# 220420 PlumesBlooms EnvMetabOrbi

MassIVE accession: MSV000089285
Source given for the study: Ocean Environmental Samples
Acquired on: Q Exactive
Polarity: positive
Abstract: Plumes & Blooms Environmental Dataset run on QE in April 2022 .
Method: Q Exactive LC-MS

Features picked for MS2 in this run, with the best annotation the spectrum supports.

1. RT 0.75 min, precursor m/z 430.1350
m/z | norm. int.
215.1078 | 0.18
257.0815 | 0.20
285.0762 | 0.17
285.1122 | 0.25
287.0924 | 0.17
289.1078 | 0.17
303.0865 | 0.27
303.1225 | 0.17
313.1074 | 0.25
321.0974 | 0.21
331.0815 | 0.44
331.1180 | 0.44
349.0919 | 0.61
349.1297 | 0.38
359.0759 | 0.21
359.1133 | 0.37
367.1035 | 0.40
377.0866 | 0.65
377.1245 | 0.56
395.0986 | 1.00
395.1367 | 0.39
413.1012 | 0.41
Ion C18H24NO11+, likely [M+NH4]+ of C18H20O11; structure open. Confidence 0.96.

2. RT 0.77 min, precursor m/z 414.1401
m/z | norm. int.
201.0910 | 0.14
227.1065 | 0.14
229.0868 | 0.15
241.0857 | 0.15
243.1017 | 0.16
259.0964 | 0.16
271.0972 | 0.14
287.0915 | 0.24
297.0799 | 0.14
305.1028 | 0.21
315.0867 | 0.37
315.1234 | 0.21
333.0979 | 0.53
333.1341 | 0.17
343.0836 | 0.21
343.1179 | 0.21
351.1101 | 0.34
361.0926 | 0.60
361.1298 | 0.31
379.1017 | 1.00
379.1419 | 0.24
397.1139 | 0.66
Composition C18H24NO10+; not identified further. Confidence 0.96.

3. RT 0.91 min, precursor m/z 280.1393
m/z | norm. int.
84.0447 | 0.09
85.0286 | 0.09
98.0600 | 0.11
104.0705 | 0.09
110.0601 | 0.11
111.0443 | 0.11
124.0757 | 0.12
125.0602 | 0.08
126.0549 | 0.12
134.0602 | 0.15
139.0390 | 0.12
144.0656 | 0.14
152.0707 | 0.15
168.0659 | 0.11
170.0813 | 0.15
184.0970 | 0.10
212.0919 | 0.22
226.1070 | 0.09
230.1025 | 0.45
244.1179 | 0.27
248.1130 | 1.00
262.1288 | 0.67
Ion C11H22NO7+, likely [M+H]+ of C11H21NO7; structure open. Confidence 0.86.

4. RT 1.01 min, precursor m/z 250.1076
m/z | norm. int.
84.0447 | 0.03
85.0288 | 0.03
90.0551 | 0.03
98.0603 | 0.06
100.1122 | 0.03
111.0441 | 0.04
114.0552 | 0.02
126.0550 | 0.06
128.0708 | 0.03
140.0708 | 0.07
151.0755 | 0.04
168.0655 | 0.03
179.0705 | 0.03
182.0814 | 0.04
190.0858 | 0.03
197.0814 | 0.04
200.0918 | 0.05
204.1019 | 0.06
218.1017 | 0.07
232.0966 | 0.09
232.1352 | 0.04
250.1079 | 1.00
Fragment formulas: 232.0966 C13H14NO3+, 204.1019 C12H14NO2+, 200.0918 C9H14NO4+, 140.0708 C7H10NO2+, 126.0550 C6H8NO2+, 98.0603 C5H8NO+. Composition C13H16NO4+; not identified further. Confidence 0.99.

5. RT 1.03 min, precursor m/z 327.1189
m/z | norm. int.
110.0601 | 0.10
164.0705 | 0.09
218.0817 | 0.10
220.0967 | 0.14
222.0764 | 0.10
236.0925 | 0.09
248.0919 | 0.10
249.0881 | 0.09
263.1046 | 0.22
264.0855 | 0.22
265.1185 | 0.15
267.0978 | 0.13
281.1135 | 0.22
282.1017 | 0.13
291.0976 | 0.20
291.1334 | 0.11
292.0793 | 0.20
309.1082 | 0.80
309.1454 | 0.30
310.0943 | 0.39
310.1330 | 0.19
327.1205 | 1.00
Composition C14H19N2O7+; not identified further. Class: Carboxylic acids and derivatives. Confidence 0.99.

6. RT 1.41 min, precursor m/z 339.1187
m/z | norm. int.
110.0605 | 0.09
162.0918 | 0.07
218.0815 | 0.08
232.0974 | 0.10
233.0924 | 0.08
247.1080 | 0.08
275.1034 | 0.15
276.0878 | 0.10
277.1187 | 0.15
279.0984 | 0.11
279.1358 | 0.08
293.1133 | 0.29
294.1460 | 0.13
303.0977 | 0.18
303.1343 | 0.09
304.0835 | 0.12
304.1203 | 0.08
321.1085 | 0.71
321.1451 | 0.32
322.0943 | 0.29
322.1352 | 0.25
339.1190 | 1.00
Composition C15H19N2O7+; not identified further. Confidence 0.95.

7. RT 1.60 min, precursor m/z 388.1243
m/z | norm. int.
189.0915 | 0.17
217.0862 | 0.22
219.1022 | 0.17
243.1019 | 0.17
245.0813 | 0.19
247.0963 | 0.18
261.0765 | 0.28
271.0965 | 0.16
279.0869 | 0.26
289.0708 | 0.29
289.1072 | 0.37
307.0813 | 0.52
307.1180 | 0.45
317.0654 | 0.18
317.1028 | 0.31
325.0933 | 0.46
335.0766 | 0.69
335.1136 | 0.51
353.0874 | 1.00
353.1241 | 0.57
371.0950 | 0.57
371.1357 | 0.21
Ion C16H22NO10+, likely [M+NH4]+ of C16H18O10; structure open. Confidence 0.93.

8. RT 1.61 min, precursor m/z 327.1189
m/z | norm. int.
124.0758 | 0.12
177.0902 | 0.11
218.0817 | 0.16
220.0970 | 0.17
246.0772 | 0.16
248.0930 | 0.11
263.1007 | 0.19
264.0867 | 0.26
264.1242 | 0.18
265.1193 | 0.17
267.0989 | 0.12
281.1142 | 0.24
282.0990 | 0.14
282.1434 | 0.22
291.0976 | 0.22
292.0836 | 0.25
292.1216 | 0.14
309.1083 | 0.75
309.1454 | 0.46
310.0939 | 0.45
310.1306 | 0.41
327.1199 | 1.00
Fragment formulas: 309.1083 C14H17N2O6+, 291.0976 C14H15N2O5+, 281.1142 C13H17N2O5+, 264.0867 C13H14NO5+. Composition C14H19N2O7+; not identified further. Confidence 0.92.

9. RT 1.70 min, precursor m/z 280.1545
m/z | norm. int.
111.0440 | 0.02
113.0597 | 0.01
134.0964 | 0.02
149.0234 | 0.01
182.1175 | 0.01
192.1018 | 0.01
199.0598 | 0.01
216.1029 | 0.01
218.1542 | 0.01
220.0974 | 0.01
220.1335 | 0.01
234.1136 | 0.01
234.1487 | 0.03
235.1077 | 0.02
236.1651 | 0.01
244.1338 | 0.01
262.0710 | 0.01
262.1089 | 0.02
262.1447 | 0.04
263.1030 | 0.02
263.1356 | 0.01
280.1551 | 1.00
Composition C15H22NO4+; not identified further. Confidence 1.00.

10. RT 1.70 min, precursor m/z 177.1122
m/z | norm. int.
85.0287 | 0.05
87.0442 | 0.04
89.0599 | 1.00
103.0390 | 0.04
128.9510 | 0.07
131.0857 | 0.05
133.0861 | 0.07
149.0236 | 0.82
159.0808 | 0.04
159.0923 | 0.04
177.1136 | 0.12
Composition C8H17O4+; not identified further. Confidence 1.00.

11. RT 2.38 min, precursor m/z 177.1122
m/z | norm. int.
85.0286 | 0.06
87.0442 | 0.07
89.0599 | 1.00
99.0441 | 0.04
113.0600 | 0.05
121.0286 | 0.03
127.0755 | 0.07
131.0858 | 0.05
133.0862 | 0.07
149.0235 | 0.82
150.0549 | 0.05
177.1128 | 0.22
Assigned ions: 133.0862 C6H13O3+, 127.0755 C7H11O2+, 89.0599 C4H9O2+. Composition C8H17O4+; not identified further. Confidence 0.97.

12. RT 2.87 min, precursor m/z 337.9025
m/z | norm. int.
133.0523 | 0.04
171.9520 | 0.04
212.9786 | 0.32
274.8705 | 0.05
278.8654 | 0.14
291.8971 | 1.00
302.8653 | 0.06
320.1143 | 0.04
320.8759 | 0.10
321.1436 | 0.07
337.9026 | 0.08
Formula C9H9Br2NO3, ion [M+H]+. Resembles 3,5-Dibromo-L-tyrosine (NC(Cc1cc(Br)c(O)c(Br)c1)C(=O)O) but not peak for peak; possibly an isomer. (Carboxylic acids and derivatives)

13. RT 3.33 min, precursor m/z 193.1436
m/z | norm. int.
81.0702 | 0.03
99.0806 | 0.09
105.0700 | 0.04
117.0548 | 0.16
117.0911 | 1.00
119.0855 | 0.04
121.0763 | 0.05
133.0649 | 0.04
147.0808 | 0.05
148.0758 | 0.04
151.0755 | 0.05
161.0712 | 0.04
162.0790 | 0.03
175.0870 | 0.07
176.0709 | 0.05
Fragment formulas: 117.0911 C6H13O2+, 105.0700 C8H9+, 99.0806 C6H11O+. Ion C9H21O4+, likely [M+H]+ of C9H20O4; structure open. Confidence 0.96.

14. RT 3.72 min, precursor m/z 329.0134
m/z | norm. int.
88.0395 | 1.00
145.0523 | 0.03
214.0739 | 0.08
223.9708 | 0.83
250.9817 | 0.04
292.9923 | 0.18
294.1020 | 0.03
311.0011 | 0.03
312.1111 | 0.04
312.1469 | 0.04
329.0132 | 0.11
Peaks explained: 292.9923 C12H10BrN2O2+, 223.9708 C9H7BrNO+, 88.0395 C3H6NO2+. Ion C12H14BrN2O4+, likely [M+H]+ of C12H13BrN2O4; structure open. Class: Carboxylic acids and derivatives. Confidence 0.92.

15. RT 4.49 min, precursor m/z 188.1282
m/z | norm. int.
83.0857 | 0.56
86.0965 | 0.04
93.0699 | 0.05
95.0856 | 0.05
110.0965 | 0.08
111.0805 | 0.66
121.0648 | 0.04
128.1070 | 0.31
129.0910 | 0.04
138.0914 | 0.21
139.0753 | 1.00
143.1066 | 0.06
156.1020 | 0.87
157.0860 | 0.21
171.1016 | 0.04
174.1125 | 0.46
Assigned ions: 156.1020 C8H14NO2+, 139.0753 C8H11O2+. Ion C9H18NO3+, likely [M+H]+ of C9H17NO3; structure open. Class: Fatty Acyls. Confidence 0.93.
Ranked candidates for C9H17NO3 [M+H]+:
  0.35 methyl 8-amino-8-oxooctanoate, COC(=O)CCCCCCC(N)=O
  0.04 9-amino-9-oxononanoic acid, NC(=O)CCCCCCCC(=O)O
  0.61 something else

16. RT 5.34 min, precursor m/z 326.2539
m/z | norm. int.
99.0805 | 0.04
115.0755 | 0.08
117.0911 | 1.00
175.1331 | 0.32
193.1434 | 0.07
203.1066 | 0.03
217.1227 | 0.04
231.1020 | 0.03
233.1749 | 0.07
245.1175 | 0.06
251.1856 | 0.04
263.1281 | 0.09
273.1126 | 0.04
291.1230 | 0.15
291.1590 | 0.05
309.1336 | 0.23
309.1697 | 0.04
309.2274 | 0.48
Peaks explained: 309.2274 C15H33O6+, 175.1331 C9H19O3+, 117.0911 C6H13O2+. Ion C15H36NO6+, likely [M+NH4]+ of C15H32O6; structure open. Class: Organooxygen compounds. Confidence 1.00.

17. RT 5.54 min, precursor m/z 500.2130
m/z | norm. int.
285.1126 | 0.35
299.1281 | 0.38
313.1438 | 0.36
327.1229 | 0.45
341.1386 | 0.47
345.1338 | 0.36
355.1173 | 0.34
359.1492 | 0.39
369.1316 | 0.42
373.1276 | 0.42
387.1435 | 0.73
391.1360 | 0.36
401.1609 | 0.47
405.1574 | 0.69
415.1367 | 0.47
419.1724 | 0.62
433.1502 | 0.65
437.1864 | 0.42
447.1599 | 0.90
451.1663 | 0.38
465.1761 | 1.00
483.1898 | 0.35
Main product ions: 465.1761 C23H29O10+, 433.1502 C22H25O9+, 387.1435 C21H23O7+. Ion C23H34NO11+, likely [M+NH4]+ of C23H30O11; structure open. Confidence 0.95.

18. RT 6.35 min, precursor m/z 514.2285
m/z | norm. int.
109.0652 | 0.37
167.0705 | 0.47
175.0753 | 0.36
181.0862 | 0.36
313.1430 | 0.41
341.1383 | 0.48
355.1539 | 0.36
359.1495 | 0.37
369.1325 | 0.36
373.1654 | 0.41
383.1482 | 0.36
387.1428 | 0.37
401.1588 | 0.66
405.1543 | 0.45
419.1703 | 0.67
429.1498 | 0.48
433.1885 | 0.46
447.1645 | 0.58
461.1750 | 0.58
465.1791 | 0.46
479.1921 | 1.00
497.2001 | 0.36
Fragment formulas: 479.1921 C24H31O10+, 419.1703 C22H27O8+, 401.1588 C22H25O7+. Ion C24H36NO11+, likely [M+NH4]+ of C24H32O11; structure open. Confidence 0.91.

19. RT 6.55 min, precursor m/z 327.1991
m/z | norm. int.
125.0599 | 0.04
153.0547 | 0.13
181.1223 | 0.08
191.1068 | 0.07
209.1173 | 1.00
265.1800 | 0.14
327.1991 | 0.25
Formula only (level 4): ion C18H31O3S+; adduct uncertain.

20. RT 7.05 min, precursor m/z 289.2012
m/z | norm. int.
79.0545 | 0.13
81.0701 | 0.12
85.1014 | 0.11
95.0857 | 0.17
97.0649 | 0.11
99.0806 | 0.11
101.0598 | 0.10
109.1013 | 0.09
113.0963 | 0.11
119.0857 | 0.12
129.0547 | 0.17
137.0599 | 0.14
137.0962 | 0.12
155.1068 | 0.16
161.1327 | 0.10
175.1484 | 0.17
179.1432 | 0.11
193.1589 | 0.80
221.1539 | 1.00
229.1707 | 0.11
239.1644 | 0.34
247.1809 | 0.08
Peaks explained: 221.1539 C14H21O2+, 193.1589 C13H21O+. Ion C15H29O5+, likely [M+H]+ of C15H28O5; structure open. Confidence 1.00.

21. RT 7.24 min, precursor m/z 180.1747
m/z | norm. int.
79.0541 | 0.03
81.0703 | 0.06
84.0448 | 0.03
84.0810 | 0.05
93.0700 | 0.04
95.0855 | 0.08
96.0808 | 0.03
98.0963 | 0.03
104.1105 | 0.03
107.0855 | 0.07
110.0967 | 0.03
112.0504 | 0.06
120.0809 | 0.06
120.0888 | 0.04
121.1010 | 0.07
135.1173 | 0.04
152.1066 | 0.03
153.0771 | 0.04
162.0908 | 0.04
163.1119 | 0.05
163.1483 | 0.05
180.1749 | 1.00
Composition C12H22N+; not identified further. Confidence 1.00.

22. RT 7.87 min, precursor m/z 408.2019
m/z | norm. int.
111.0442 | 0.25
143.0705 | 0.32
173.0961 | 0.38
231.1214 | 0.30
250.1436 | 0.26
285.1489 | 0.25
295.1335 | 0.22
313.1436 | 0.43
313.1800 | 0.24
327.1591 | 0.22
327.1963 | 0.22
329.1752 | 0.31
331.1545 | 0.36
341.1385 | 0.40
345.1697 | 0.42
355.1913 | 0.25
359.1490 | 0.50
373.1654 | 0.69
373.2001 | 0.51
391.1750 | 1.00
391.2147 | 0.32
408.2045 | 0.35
Peaks explained: 391.1750 C21H27O7+, 373.1654 C21H25O6+, 359.1490 C20H23O6+, 345.1697 C20H25O5+, 341.1385 C20H21O5+, 313.1436 C19H21O4+. Composition C21H30NO7+; not identified further. Confidence 0.97.

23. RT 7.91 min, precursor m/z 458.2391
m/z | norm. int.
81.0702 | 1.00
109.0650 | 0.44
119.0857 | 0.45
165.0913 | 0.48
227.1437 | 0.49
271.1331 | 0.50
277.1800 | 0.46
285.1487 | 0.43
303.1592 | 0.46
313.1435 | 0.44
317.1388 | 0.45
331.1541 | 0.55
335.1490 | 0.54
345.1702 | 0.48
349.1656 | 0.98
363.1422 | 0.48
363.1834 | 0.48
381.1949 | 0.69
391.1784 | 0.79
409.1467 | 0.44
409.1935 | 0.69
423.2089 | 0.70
Ion C22H36NO9+, likely [M+NH4]+ of C22H32O9; structure open. Confidence 0.97.

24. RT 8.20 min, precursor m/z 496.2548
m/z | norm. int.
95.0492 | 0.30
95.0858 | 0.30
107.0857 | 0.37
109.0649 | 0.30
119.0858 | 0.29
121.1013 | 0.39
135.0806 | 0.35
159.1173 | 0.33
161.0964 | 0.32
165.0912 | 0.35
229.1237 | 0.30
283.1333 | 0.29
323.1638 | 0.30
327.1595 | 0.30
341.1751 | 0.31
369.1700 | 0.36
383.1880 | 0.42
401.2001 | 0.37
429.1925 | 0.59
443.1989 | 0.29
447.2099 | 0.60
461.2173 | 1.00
Composition C25H38NO9+; not identified further. Confidence 1.00.

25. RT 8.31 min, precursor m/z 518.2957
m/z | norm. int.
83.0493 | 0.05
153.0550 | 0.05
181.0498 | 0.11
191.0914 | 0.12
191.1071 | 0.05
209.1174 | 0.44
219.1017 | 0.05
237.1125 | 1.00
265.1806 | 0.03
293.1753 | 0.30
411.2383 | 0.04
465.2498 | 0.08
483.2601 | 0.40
Fragment formulas: 483.2601 C25H39O9+, 293.1753 C17H25O4+, 237.1125 C13H17O4+, 209.1174 C12H17O3+. Ion C25H44NO10+, likely [M+NH4]+ of C25H40O10; structure open. Confidence 0.90.
